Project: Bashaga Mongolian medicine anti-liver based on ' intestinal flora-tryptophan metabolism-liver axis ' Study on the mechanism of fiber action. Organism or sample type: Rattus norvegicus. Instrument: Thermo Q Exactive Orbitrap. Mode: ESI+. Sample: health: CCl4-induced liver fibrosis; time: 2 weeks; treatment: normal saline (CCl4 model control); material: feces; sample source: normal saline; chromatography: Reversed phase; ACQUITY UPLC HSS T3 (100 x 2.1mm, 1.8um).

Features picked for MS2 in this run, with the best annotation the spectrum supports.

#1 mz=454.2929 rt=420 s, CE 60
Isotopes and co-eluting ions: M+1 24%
313.2736   100%; 57.0708   49% [C4H9+]; 67.0552   23% [C5H7+]; 95.0861   23% [C7H11+]; 62.0610   19% [C2H8NO+]; 55.0551   14% [C4H7+]; 98.9848   13% [H4O4P+]; 81.0705   11% [C6H9+]; 71.0862   11% [C5H11+]; 79.0552   8% [C6H7+];
85.1019   7% [C6H13+]; 91.0550   7% [C7H7+]; 267.9726   6%; 109.1015   6% [C8H13+]
-> [M+H]+ of LPE 16:0, C21H44NO7P (rule-based lipid annotation).

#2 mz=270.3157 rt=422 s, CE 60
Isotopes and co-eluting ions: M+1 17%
270.3156   100% [precursor]; 186.2218   12% [C12H28N+ loss of C6H12]; 57.0708   8% [C4H9+]; 102.1280   4% [C6H16N+]; 85.1019   2% [C6H13+]; 184.2059   1% [C12H26N+ loss of C6H14]
-> The ion is C18H40N+. Estimated probability 1.00.

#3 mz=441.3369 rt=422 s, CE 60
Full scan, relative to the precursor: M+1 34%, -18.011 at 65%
95.0863   100% [C7H11+]; 105.0705   90% [C8H9+]; 81.0707   69% [C6H9+]; 119.0864   64% [C9H11+]; 93.0706   57% [C7H9+]; 67.0550   54% [C5H7+]; 91.0549   53% [C7H7+]; 107.0860   51% [C8H11+]; 79.0550   51% [C6H7+]; 121.1015   39% [C9H13+];
145.1013   38% [C11H13+]; 133.1013   36% [C10H13+]; 159.1174   33% [C12H15+]; 55.0552   32% [C4H7+]
-> The ion is C29H45O3+. Estimated probability 1.00.

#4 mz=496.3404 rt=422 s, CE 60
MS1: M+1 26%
184.0736   100% [C5H15NO4P+]; 86.0971   74% [C5H12N+]; 125.0002   57% [C2H6O4P+]; 98.9847   27% [H4O4P+]; 71.0738   21%; 60.0816   13% [C3H10N+]; 104.1077   7% [C5H14NO+]; 67.0551   2%; 56.0504   2%; 112.1511   2%;
57.0711   2%; 161.1642   2%; 126.9341   1%; 62.0351   1%
-> Fragments are those of a lysophosphatidylcholine. Mass fits LPC 16:0, C24H50NO7P, as [M+H]+. Branching and the place of the chain on the backbone are not determined.

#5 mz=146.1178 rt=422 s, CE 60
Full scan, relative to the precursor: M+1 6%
73.0293   100% [C3H5O2+ loss of C4H11N]; 64.9282   58%; 123.9648   36%; 146.1178   31% [precursor]; 100.1126   24% [C6H14N+ loss of CH2O2]; 74.0972   17% [C4H12N+ loss of C3H4O2]; 72.0816   15% [C4H10N+ loss of C3H6O2]; 62.9300   9%; 91.0550   6%; 128.0497   5%;
58.0661   5% [C3H8N+ loss of C4H8O2]; 119.0855   2%; 118.0654   2%; 105.0702   1%
-> The ion is C7H16NO2+. Estimated probability 1.00.

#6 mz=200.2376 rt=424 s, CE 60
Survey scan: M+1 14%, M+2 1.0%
200.2374   100% [precursor]; 116.1437   29% [C7H18N+ loss of C6H12]; 57.0708   12% [C4H9+]; 55.9353   7%; 72.9378   4%; 76.9338   4%; 128.9508   2%; 117.9598   2%; 85.1020   1% [C6H13+]; 135.9456   1%;
101.0410   1%; 146.9620   1%; 108.1141   1%; 61.9108   1%
-> The ion is C13H30N+. Likely class: Organonitrogen compounds. Estimated probability 1.00.

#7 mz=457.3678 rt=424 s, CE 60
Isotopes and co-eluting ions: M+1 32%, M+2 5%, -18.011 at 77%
95.0861   100% [C7H11+]; 81.0706   61% [C6H9+]; 67.0551   57% [C5H7+]; 93.0705   56% [C7H9+]; 105.0704   53% [C8H9+]; 107.0860   53% [C8H11+]; 91.0548   50% [C7H7+]; 119.0858   46% [C9H11+]; 79.0550   35% [C6H7+]; 109.1016   34% [C8H13+];
55.0552   31% [C4H7+]; 69.0707   28% [C5H9+]; 121.1015   28% [C9H13+]; 133.1013   26% [C10H13+]
-> Likely formula C30H48O3 ([M+H]+, ion C30H49O3+). Likely class: Prenol lipids. Estimated probability 0.95.

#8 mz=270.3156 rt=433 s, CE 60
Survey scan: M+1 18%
270.3156   100% [precursor]; 186.2218   16% [C12H28N+ loss of C6H12]; 57.0708   9% [C4H9+]; 102.1283   6% [C6H16N+]; 85.1019   3% [C6H13+]; 72.9379   1%; 184.2054   1%; 55.0551   1%
-> The ion is C18H40N+. Likely class: Organonitrogen compounds. Estimated probability 1.00.

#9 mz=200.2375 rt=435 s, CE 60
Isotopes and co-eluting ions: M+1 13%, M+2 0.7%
200.2374   100% [precursor]; 116.1437   25% [C7H18N+ loss of C6H12]; 57.0708   10% [C4H9+]; 55.9354   7%; 76.9337   3%; 72.9380   3%; 128.9508   3%; 117.9603   1%; 85.1018   1% [C6H13+]; 146.9615   1%;
135.9463   1%; 71.9301   1%; 59.9310   1%; 50.0595   1%
-> The ion is C13H30N+. Likely class: Organonitrogen compounds. Estimated probability 1.00.

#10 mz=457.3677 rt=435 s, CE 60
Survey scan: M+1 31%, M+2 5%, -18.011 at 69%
95.0861   100% [C7H11+]; 91.0549   63% [C7H7+]; 81.0706   62% [C6H9+]; 67.0552   58% [C5H7+]; 105.0704   52% [C8H9+]; 107.0861   48% [C8H11+]; 93.0705   45% [C7H9+]; 79.0550   36% [C6H7+]; 119.0861   36% [C9H11+]; 55.0552   30% [C4H7+];
109.1017   30% [C8H13+]; 69.0708   29% [C5H9+]; 121.1014   27% [C9H13+]; 133.1013   25% [C10H13+]
-> Likely formula C30H48O3 ([M+H]+, ion C30H49O3+). Likely class: Prenol lipids. Estimated probability 0.95.

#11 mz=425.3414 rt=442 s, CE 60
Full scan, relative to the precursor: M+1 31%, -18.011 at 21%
105.0703   100% [C8H9+]; 91.0549   70% [C7H7+]; 79.0550   65% [C6H7+]; 149.0965   62% [C10H13O+]; 81.0705   62% [C6H9+]; 93.0705   62% [C7H9+]; 119.0858   60% [C9H11+]; 95.0861   57% [C7H11+]; 133.1016   47% [C10H13+]; 67.0551   47% [C5H7+];
121.1013   41% [C9H13+]; 107.0859   40% [C8H11+]; 55.0551   39% [C4H7+]; 131.0855   39% [C10H11+]
-> The ion is C29H45O2+. Likely class: Prenol lipids. Estimated probability 1.00.

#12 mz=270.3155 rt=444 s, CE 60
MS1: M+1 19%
270.3156   100% [precursor]; 186.2220   20% [C12H28N+ loss of C6H12]; 57.0708   14% [C4H9+]; 102.1282   8% [C6H16N+]; 85.1018   4% [C6H13+]; 184.2061   2% [C12H26N+ loss of C6H14]; 72.9379   1%; 100.1122   1%; 187.2256   1%; 97.0367   1%
-> The ion is C18H40N+. Estimated probability 1.00.

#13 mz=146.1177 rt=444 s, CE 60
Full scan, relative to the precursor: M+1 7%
73.0292   100% [C3H5O2+ loss of C4H11N]; 64.9281   64%; 123.9646   39%; 146.1177   32% [precursor]; 100.1126   26% [C6H14N+ loss of CH2O2]; 72.0816   19% [C4H10N+ loss of C3H6O2]; 74.0973   18% [C4H12N+ loss of C3H4O2]; 91.0548   8%; 62.9299   7%; 128.0499   5%;
58.0660   5% [C3H8N+ loss of C4H8O2]; 119.0859   2%; 118.0658   2%; 121.9664   2%
-> The ion is C7H16NO2+. Estimated probability 1.00.

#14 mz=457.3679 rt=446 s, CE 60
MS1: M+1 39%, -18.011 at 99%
95.0862   100% [C7H11+]; 67.0550   73% [C5H7+]; 119.0856   55% [C9H11+]; 105.0704   53% [C8H9+]; 93.0704   51% [C7H9+]; 91.0549   48% [C7H7+]; 79.0550   45% [C6H7+]; 81.0707   45% [C6H9+]; 107.0861   43% [C8H11+]; 109.1017   40% [C8H13+];
55.0552   36% [C4H7+]; 69.0707   33% [C5H9+]; 121.1016   32% [C9H13+]; 147.1178   15% [C11H15+]
-> Likely formula C30H48O3 ([M+H]+, ion C30H49O3+). Likely class: Prenol lipids. Estimated probability 0.93.

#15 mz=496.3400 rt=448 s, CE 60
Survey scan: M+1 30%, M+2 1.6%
86.0971   100% [C5H12N+]; 104.1075   92% [C5H14NO+]; 184.0736   87% [C5H15NO4P+]; 125.0000   60% [C2H6O4P+]; 60.0817   37% [C3H10N+]; 71.0738   34%; 98.9848   32% [H4O4P+]; 57.0707   5% [C4H9+]; 56.0504   5% [C3H6N+]; 313.2723   4%;
58.0659   3%; 81.0708   3%; 263.9444   3%; 276.3468   3%
-> LPC 16:0, C24H50NO7P, [M+H]+; lysophosphatidylcholine by its class-specific fragments. The spectrum gives chain length, not branching or attachment site.

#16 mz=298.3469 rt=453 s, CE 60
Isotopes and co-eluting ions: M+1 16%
298.3470   100% [precursor]; 57.0708   35% [C4H9+]; 71.0864   17% [C5H11+]; 114.9617   17%; 186.2216   14% [C12H28N+]; 67.0551   6%; 130.9391   6%; 91.0550   4%; 81.0707   4%; 203.9887   3%;
95.0863   3%
-> The ion is C20H44N+. Likely class: Organonitrogen compounds. Estimated probability 1.00.

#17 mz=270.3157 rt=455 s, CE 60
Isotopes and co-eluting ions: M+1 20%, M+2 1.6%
270.3156   100% [precursor]; 186.2220   16% [C12H28N+ loss of C6H12]; 57.0708   10% [C4H9+]; 102.1283   6% [C6H16N+]; 85.1019   4% [C6H13+]; 184.2059   1% [C12H26N+ loss of C6H14]; 53.0033   1%; 100.1131   1% [C6H14N+]; 264.8378   1%; 55.0552   1%
-> The ion is C18H40N+. Estimated probability 1.00.

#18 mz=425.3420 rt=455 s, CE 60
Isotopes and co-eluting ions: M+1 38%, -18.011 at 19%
105.0704   100% [C8H9+]; 81.0707   97% [C6H9+]; 149.0964   95% [C10H13O+]; 93.0703   90% [C7H9+]; 91.0550   71% [C7H7+]; 95.0861   71% [C7H11+]; 119.0860   69% [C9H11+]; 79.0550   62% [C6H7+]; 121.1015   60% [C9H13+]; 55.0551   53% [C4H7+];
107.0859   49% [C8H11+]; 109.1017   48% [C8H13+]; 133.1015   48% [C10H13+]; 67.0551   42% [C5H7+]
-> The ion is C29H45O2+. Estimated probability 0.99.
Structure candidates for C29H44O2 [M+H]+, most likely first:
- C=C(C)C1CCC2(C=O)CCC3(C)C(CCC4C5(C)CCC(=O)C(C)C5CCC43C)C12: 0.07
- CC1CCC2(C=O)CCC3(C)C(=CCC4C5(C)CCC(=O)C(C)(C)C5CCC43C)C2C1: 0.07
- not listed: 0.86

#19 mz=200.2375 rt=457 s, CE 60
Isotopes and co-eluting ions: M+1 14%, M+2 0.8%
200.2374   100% [precursor]; 116.1437   26% [C7H18N+ loss of C6H12]; 57.0708   13% [C4H9+]; 55.9353   4%; 72.9380   3%; 76.9338   1%; 85.1017   1% [C6H13+]; 128.9503   1%; 94.9438   1%; 114.1274   1%;
92.9452   1%; 96.9439   1%; 60.8922   1%; 71.9302   1%
-> The ion is C13H30N+. Likely class: Organonitrogen compounds. Estimated probability 1.00.

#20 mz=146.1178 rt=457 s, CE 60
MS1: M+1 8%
73.0293   100% [C3H5O2+ loss of C4H11N]; 64.9281   62%; 146.1177   38% [precursor]; 123.9647   35%; 100.1127   24% [C6H14N+ loss of CH2O2]; 74.0973   18% [C4H12N+ loss of C3H4O2]; 72.0816   15% [C4H10N+ loss of C3H6O2]; 91.0549   7%; 62.9300   7%; 128.0497   5%;
58.0662   5% [C3H8N+ loss of C4H8O2]; 105.0701   2%; 119.0860   2%; 105.9543   2%
-> The ion is C7H16NO2+. Estimated probability 1.00.
